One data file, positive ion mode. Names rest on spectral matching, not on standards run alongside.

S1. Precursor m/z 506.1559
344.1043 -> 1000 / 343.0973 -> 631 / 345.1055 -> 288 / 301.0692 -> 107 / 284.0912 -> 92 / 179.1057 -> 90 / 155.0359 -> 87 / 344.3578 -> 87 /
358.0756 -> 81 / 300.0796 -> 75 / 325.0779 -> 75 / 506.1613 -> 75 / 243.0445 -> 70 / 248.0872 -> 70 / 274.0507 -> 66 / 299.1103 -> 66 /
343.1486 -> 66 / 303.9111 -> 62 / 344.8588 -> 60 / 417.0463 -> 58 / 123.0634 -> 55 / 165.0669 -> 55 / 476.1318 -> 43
Not annotated. Retention 10.6 min.

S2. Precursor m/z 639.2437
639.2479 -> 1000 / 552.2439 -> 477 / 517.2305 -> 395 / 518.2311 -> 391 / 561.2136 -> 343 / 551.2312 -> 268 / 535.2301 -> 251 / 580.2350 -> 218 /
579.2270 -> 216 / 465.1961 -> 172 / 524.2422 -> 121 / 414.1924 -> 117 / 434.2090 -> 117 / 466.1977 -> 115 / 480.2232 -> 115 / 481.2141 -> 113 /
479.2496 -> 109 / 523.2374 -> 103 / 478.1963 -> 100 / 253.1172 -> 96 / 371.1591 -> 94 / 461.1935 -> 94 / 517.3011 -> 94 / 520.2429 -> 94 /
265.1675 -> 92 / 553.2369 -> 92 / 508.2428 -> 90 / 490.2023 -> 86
Not annotated. Retention 22.0 min.

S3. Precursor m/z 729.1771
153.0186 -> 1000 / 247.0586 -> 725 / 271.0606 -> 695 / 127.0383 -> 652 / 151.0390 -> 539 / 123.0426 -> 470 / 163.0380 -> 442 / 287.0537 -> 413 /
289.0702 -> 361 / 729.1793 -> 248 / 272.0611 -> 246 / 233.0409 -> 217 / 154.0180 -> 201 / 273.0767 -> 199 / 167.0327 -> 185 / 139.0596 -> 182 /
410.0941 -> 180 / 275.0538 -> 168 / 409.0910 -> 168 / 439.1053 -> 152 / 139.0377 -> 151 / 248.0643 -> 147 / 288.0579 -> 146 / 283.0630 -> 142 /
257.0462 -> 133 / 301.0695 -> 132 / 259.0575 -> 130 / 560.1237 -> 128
Likely formula C38H32O15 ([M+H]+, ion C38H33O15+). Likely class: Flavonoids. (p = 0.94). Retention 7.5 min.
Annotated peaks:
m/z 729.1793 precursor
m/z 560.1237 C37H20O6+•
m/z 409.0910 C22H17O8+
m/z 301.0695 C16H13O6+
m/z 289.0702 C15H13O6+
m/z 287.0537 C15H11O6+
m/z 275.0538 C14H11O6+
m/z 271.0606 C15H11O5+
m/z 247.0586 C13H11O5+
m/z 167.0327 C8H7O4+
m/z 163.0380 C9H7O3+
m/z 153.0186 C7H5O4+
m/z 151.0390 C8H7O3+
m/z 139.0596 C4H11O5+
m/z 139.0377 C7H7O3+
m/z 127.0383 C6H7O3+

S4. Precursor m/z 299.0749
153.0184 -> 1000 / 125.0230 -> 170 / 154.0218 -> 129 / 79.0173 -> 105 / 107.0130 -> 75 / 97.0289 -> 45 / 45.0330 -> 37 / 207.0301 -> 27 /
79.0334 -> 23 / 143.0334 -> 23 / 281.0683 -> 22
The ion is C13H15O8+. (p = 1.00). Retention 9.2 min.
Structure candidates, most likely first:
O=C(OC1COC2C(O)COC12)c1cc(O)c(O)c(O)c1 as [M+H]+: 0.08
CC1OC(O)C(OC(=O)c2cc(O)c(O)c(O)c2)C(O)C1O as [M+H-H2O]+ (in silico): 0.06
CC(O)C(O)C(O)C(C=O)OC(=O)c1cc(O)c(O)c(O)c1 as [M+H-H2O]+ (in silico): 0.06
CC1OC(O)C(O)C(OC(=O)c2cc(O)c(O)c(O)c2)C1O as [M+H-H2O]+: 0.05
not listed: 0.75
Annotated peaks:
m/z 153.0184 C7H5O4+
m/z 125.0230 C6H5O3+
m/z 97.0289 C5H5O2+
m/z 79.0173 C5H3O+

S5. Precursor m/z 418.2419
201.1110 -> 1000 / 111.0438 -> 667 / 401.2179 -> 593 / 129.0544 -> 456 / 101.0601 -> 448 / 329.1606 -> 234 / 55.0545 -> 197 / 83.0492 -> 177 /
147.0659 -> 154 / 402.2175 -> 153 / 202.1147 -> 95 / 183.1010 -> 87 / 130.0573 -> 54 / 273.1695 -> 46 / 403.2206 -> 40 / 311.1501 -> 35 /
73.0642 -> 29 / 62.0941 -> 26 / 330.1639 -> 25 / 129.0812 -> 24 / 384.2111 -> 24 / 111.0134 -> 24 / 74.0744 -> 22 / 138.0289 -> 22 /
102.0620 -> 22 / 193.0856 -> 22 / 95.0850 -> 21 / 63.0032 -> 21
The ion is C20H36NO8+. (p = 1.00). Retention 15.7 min.
Annotated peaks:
m/z 273.1695 C14H25O5+
m/z 201.1110 C10H17O4+
m/z 183.1010 C10H15O3+
m/z 129.0544 C6H9O3+
m/z 111.0438 C6H7O2+
m/z 101.0601 C5H9O2+
m/z 83.0492 C5H7O+
m/z 55.0545 C4H7+

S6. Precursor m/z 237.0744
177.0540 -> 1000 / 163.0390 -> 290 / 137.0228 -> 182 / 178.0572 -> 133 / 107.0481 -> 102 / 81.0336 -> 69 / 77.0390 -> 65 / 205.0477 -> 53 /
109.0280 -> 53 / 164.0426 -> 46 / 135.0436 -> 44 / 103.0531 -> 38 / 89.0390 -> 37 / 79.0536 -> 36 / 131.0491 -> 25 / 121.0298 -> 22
Likely formula C12H12O5 ([M+H]+, ion C12H13O5+). (p = 0.98). Retention 8.8 min.
Annotated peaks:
m/z 177.0540 C10H9O3+
m/z 163.0390 C9H7O3+
m/z 137.0228 C7H5O3+
m/z 135.0436 C8H7O2+
m/z 109.0280 C6H5O2+
m/z 107.0481 C7H7O+
m/z 81.0336 C5H5O+
m/z 77.0390 C6H5+

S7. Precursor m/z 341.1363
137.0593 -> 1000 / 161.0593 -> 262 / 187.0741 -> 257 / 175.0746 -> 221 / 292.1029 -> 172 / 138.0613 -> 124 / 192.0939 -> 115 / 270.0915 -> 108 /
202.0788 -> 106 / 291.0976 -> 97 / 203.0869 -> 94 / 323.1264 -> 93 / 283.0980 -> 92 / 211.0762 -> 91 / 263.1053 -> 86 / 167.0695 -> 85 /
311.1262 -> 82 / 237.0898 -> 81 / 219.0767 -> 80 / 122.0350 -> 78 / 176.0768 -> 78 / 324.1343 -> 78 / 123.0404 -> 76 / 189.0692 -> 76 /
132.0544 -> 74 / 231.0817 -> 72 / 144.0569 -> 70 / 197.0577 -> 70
The ion is C20H21O5+. (p = 0.99). Retention 7.6 min.
Annotated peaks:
m/z 323.1264 C20H19O4+
m/z 311.1262 C19H19O4+
m/z 263.1053 C18H15O2+
m/z 237.0898 C16H13O2+
m/z 189.0692 C15H9+
m/z 187.0741 C12H11O2+
m/z 175.0746 C11H11O2+
m/z 167.0695 C9H11O3+
m/z 161.0593 C10H9O2+
m/z 137.0593 C8H9O2+

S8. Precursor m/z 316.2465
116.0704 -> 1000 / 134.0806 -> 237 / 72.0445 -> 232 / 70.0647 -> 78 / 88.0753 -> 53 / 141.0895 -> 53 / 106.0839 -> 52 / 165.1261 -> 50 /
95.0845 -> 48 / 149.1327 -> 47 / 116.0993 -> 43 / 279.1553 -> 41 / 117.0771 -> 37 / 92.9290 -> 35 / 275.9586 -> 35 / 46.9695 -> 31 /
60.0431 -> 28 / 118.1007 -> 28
The ion is C17H34NO4+. (p = 1.00). Retention 18.9 min.
Annotated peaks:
m/z 165.1261 C11H17O+
m/z 149.1327 C11H17+
m/z 134.0806 C5H12NO3+
m/z 116.0704 C5H10NO2+
m/z 95.0845 C7H11+
m/z 88.0753 C4H10NO+
m/z 72.0445 C3H6NO+
m/z 70.0647 C4H8N+

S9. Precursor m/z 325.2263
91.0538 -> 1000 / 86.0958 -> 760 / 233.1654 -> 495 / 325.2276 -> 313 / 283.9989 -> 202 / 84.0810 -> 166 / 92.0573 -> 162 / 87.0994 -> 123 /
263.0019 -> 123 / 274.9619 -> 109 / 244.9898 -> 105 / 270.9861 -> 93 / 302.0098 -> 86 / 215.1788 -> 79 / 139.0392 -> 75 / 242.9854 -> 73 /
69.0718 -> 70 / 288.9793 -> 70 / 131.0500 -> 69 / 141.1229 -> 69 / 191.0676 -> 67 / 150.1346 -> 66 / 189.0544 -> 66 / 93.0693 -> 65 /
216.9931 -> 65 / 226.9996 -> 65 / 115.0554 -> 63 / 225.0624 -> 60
The ion is C21H29N2O+. (p = 1.00). Retention 9.1 min.
Annotated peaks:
m/z 325.2276 precursor
m/z 215.1788 C16H23+
m/z 93.0693 C7H9+
m/z 91.0538 C7H7+
m/z 86.0958 C5H12N+
m/z 84.0810 C5H10N+

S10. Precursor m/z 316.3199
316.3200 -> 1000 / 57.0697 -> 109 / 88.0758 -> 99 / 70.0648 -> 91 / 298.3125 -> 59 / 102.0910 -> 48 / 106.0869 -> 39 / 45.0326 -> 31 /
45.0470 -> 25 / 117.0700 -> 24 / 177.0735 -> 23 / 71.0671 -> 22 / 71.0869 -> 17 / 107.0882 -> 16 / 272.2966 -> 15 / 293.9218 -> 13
The ion is C19H42NO2+. (p = 1.00). Retention 15.0 min.
Annotated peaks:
m/z 316.3200 precursor
m/z 57.0697 C4H9+
m/z 45.0326 C2H5O+

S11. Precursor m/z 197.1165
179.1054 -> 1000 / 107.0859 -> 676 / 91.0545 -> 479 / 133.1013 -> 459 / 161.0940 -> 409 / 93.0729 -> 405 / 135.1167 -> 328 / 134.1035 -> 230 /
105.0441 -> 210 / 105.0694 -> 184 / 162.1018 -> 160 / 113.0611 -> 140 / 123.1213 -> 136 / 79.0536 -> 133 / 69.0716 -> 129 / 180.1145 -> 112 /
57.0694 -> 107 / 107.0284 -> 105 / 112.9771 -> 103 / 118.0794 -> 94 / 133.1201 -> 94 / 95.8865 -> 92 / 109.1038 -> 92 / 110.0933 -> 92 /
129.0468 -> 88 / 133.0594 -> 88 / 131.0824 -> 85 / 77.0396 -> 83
Likely formula C11H16O3 ([M+H]+, ion C11H17O3+). (p = 0.92). Retention 7.8 min.
Structure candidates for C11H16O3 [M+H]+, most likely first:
Loliolide, CC1(C)CC(O)CC2(C)OC(=O)C=C12: 0.31
2-hydroxy-8-methyl-10-oxatricyclo[5.4.0.04,8]undecan-9-one, CC12C(=O)OCC3C(O)CC1CCC32: 0.08
8-hydroxy-5,5-dimethyl-4-oxatricyclo[5.2.1.02,6]decan-3-one, CC1(C)OC(=O)C2C3CC(O)C(C3)C21: 0.06
CC(C)(O)C1C2CC3OC(=O)C1C3C2: 0.03
not listed: 0.52
Annotated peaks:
m/z 180.1145 C11H16O2+•
m/z 179.1054 C11H15O2+
m/z 135.1167 C10H15+
m/z 133.1013 C10H13+
m/z 107.0859 C8H11+
m/z 105.0694 C8H9+
m/z 91.0545 C7H7+
m/z 79.0536 C6H7+
m/z 57.0694 C4H9+

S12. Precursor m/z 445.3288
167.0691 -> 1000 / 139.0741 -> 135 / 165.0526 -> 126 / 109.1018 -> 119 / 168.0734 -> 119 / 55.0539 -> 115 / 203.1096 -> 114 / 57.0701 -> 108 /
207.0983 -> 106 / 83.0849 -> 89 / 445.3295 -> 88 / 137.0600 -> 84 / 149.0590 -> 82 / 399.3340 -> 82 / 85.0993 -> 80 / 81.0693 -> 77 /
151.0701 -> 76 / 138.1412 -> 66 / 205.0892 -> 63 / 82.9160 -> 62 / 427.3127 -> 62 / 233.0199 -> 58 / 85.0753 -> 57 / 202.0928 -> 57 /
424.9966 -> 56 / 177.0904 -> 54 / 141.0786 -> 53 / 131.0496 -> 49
The ion is C28H45O4+. (p = 0.92). Retention 19.8 min.
Annotated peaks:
m/z 445.3295 precursor
m/z 177.0904 C11H13O2+
m/z 167.0691 C9H11O3+
m/z 149.0590 C9H9O2+
m/z 139.0741 C8H11O2+
m/z 137.0600 C8H9O2+
m/z 131.0496 C9H7O+
m/z 109.1018 C8H13+
m/z 83.0849 C6H11+
m/z 81.0693 C6H9+
m/z 57.0701 C4H9+
m/z 55.0539 C4H7+

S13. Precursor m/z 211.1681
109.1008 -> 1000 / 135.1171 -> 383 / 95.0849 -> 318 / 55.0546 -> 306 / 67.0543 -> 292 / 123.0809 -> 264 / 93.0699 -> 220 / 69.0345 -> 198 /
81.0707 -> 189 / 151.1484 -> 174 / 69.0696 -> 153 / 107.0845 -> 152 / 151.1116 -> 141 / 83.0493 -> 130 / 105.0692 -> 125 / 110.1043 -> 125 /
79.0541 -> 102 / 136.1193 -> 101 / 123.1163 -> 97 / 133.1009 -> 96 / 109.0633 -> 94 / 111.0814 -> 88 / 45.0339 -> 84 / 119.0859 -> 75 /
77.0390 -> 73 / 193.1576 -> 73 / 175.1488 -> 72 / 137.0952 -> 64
The ion is C13H23O2+. (p = 1.00). Retention 8.1 min.
Annotated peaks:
m/z 193.1576 C13H21O+
m/z 151.1484 C11H19+
m/z 151.1116 C10H15O+
m/z 137.0952 C9H13O+
m/z 135.1171 C10H15+
m/z 133.1009 C10H13+
m/z 123.1163 C9H15+
m/z 123.0809 C8H11O+
m/z 109.1008 C8H13+
m/z 107.0845 C8H11+
m/z 105.0692 C8H9+
m/z 95.0849 C7H11+
m/z 93.0699 C7H9+
m/z 83.0493 C5H7O+
m/z 79.0541 C6H7+
m/z 77.0390 C6H5+
m/z 69.0696 C5H9+
m/z 67.0543 C5H7+
m/z 55.0546 C4H7+
m/z 45.0339 C2H5O+

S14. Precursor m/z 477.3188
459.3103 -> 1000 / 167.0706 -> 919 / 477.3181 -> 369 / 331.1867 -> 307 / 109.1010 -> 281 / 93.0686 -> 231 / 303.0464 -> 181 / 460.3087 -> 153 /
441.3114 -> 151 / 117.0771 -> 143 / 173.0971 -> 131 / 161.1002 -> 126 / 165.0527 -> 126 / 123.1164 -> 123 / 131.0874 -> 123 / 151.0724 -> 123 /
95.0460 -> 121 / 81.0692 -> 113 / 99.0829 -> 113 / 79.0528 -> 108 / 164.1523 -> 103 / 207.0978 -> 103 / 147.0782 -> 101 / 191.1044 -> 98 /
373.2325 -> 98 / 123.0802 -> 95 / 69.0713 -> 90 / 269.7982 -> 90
The ion is C28H45O6+. (p = 0.93). Retention 18.1 min.
Annotated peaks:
m/z 477.3181 precursor
m/z 459.3103 C28H43O5+
m/z 167.0706 C9H11O3+
m/z 123.1164 C9H15+
m/z 123.0802 C8H11O+
m/z 109.1010 C8H13+
m/z 93.0686 C7H9+
m/z 81.0692 C6H9+

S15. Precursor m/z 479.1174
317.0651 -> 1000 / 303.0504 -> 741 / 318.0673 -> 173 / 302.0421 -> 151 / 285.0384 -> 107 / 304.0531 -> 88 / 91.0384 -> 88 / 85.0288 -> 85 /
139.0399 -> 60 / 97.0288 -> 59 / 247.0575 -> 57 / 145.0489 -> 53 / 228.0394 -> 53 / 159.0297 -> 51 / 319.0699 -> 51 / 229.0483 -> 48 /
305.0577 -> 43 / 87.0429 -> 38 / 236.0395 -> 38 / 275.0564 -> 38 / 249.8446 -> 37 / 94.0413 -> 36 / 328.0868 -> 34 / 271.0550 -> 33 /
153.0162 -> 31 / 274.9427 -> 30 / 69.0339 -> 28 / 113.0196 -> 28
Level 3: C22H22O12 | [M+H]+ | Isorhamnetin-3-O-glucoside or isomer | c1(-c2oc3cc(O)cc(O)c3c(=O)c2OC2OC(CO)C(O)C(O)C2O)ccc(O)c(OC)c1. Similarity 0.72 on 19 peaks. Retention 7.9 min.
Annotated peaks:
m/z 317.0651 C16H13O7+
m/z 303.0504 C15H11O7+
m/z 302.0421 C15H10O7+•
m/z 285.0384 C15H9O6+
m/z 229.0483 C13H9O4+
m/z 145.0489 C6H9O4+
m/z 97.0288 C5H5O2+
m/z 91.0384 C3H7O3+
m/z 87.0429 C4H7O2+
m/z 85.0288 C4H5O2+
m/z 69.0339 C4H5O+

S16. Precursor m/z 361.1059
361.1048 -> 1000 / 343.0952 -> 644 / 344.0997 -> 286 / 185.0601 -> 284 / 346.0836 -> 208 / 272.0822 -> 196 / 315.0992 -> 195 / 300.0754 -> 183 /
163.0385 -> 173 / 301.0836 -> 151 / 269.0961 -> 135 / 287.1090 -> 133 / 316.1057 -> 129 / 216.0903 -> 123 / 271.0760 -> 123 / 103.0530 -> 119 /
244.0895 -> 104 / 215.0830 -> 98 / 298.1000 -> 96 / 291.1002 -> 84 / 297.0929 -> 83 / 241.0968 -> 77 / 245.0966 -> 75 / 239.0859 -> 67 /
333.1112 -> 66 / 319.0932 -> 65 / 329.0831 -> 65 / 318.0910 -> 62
The ion is C22H17O5+. (p = 0.96). Retention 12.0 min.
Annotated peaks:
m/z 361.1048 precursor
m/z 346.0836 C21H14O5+•
m/z 343.0952 C22H15O4+
m/z 333.1112 C21H17O4+
m/z 315.0992 C21H15O3+
m/z 301.0836 C20H13O3+
m/z 291.1002 C19H15O3+
m/z 272.0822 C19H12O2+•
m/z 269.0961 C20H13O+
m/z 239.0859 C19H11+
m/z 163.0385 C9H7O3+
m/z 103.0530 C8H7+

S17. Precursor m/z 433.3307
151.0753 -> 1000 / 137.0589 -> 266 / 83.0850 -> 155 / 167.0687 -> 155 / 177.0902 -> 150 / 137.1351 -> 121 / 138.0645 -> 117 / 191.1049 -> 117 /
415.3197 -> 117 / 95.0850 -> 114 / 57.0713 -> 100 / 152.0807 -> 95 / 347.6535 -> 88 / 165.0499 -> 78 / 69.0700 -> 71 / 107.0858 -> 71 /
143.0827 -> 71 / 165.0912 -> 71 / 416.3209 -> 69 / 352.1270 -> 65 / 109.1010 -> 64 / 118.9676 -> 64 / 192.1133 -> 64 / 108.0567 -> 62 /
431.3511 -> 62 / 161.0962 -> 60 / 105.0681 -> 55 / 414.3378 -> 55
The ion is C27H45O4+. (p = 0.91). Retention 20.8 min.
Annotated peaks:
m/z 415.3197 C27H43O3+
m/z 177.0902 C11H13O2+
m/z 165.0912 C10H13O2+
m/z 161.0962 C11H13O+
m/z 151.0753 C9H11O2+
m/z 137.0589 C8H9O2+
m/z 109.1010 C8H13+
m/z 107.0858 C8H11+
m/z 95.0850 C7H11+
m/z 83.0850 C6H11+
m/z 69.0700 C5H9+

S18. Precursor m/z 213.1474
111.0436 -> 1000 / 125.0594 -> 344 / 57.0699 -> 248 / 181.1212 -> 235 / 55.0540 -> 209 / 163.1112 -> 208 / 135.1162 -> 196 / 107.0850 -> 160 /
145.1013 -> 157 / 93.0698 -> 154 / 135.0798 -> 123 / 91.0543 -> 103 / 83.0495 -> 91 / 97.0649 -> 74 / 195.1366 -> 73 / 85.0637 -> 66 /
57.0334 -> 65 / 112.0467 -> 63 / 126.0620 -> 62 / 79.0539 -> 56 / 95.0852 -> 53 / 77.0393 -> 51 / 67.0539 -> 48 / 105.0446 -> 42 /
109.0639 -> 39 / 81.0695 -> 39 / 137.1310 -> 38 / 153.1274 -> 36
The ion is C12H21O3+. (p = 1.00). Retention 16.7 min.
Annotated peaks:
m/z 195.1366 C12H19O2+
m/z 181.1212 C11H17O2+
m/z 163.1112 C11H15O+
m/z 145.1013 C11H13+
m/z 135.1162 C10H15+
m/z 135.0798 C9H11O+
m/z 125.0594 C7H9O2+
m/z 111.0436 C6H7O2+
m/z 107.0850 C8H11+
m/z 97.0649 C6H9O+
m/z 95.0852 C7H11+
m/z 93.0698 C7H9+
m/z 91.0543 C7H7+
m/z 85.0637 C5H9O+
m/z 83.0495 C5H7O+
m/z 79.0539 C6H7+
m/z 77.0393 C6H5+
m/z 67.0539 C5H7+
m/z 57.0699 C4H9+
m/z 57.0334 C3H5O+
m/z 55.0540 C4H7+

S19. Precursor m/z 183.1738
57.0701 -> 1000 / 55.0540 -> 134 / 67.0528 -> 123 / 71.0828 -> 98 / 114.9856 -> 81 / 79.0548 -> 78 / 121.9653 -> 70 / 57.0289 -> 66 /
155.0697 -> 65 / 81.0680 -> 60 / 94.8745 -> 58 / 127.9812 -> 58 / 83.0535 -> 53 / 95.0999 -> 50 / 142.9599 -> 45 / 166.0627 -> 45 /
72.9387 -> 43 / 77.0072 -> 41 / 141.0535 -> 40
The ion is C12H23O+. (p = 0.99). Retention 20.4 min.
Structure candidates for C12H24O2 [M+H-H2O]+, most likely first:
Dodecanoic acid, CCCCCCCCCCCC(=O)O: 0.30
not listed: 0.70
Annotated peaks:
m/z 79.0548 C6H7+
m/z 57.0701 C4H9+
m/z 55.0540 C4H7+

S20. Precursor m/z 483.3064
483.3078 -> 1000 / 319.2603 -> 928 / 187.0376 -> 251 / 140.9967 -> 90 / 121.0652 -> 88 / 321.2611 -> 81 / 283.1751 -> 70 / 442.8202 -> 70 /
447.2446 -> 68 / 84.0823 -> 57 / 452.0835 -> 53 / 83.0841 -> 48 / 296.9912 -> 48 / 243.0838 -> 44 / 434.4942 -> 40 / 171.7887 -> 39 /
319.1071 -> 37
The ion is C28H44NaO5+. This ion alone may not settle the call. (p = 0.95). Retention 20.6 min.
Annotated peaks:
m/z 483.3078 precursor
m/z 321.2611 C17H37O5+
m/z 319.2603 C19H36NaO2+
m/z 187.0376 C11H7O3+
m/z 121.0652 C8H9O+

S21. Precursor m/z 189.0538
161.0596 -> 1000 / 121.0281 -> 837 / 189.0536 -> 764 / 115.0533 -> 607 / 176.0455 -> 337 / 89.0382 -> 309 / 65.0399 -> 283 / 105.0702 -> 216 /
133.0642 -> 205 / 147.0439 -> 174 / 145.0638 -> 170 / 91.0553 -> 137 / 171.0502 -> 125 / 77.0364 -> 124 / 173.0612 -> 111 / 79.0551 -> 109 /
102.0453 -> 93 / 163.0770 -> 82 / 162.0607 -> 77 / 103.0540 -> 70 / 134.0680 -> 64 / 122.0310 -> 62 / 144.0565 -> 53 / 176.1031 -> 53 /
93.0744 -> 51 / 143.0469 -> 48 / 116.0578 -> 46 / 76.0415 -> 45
The ion is C11H9O3+. (p = 1.00). Retention 9.0 min.
Annotated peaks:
m/z 189.0536 precursor
m/z 176.0455 C10H8O3+•
m/z 161.0596 C10H9O2+
m/z 147.0439 C9H7O2+
m/z 145.0638 C10H9O+
m/z 133.0642 C9H9O+
m/z 121.0281 C7H5O2+
m/z 115.0533 C9H7+
m/z 105.0702 C8H9+
m/z 103.0540 C8H7+
m/z 89.0382 C7H5+

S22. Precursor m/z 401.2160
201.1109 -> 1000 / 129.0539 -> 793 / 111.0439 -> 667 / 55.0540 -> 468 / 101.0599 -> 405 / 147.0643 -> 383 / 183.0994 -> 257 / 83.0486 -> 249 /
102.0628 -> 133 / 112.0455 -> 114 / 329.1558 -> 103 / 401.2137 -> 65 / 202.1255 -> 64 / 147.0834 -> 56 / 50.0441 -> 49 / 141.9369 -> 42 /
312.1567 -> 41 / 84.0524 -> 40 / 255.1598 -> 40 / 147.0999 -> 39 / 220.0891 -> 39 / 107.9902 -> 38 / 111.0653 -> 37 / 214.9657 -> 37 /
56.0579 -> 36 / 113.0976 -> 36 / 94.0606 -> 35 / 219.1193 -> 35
The ion is C20H33O8+. (p = 1.00). Retention 15.8 min.
Annotated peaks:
m/z 401.2137 precursor
m/z 201.1109 C10H17O4+
m/z 147.0643 C6H11O4+
m/z 129.0539 C6H9O3+
m/z 111.0439 C6H7O2+
m/z 101.0599 C5H9O2+
m/z 83.0486 C5H7O+
m/z 55.0540 C4H7+

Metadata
Organism or sample type: Nepenthes x ventrata
MS platform: Bruker Daltonics maXis series
Sample metadata: material: leaf blade; time: 72 h; method: concentrated injection, positive mode; extract: polar (methanol buffer); treatment: fed Drosophila melanogaster
Dataset: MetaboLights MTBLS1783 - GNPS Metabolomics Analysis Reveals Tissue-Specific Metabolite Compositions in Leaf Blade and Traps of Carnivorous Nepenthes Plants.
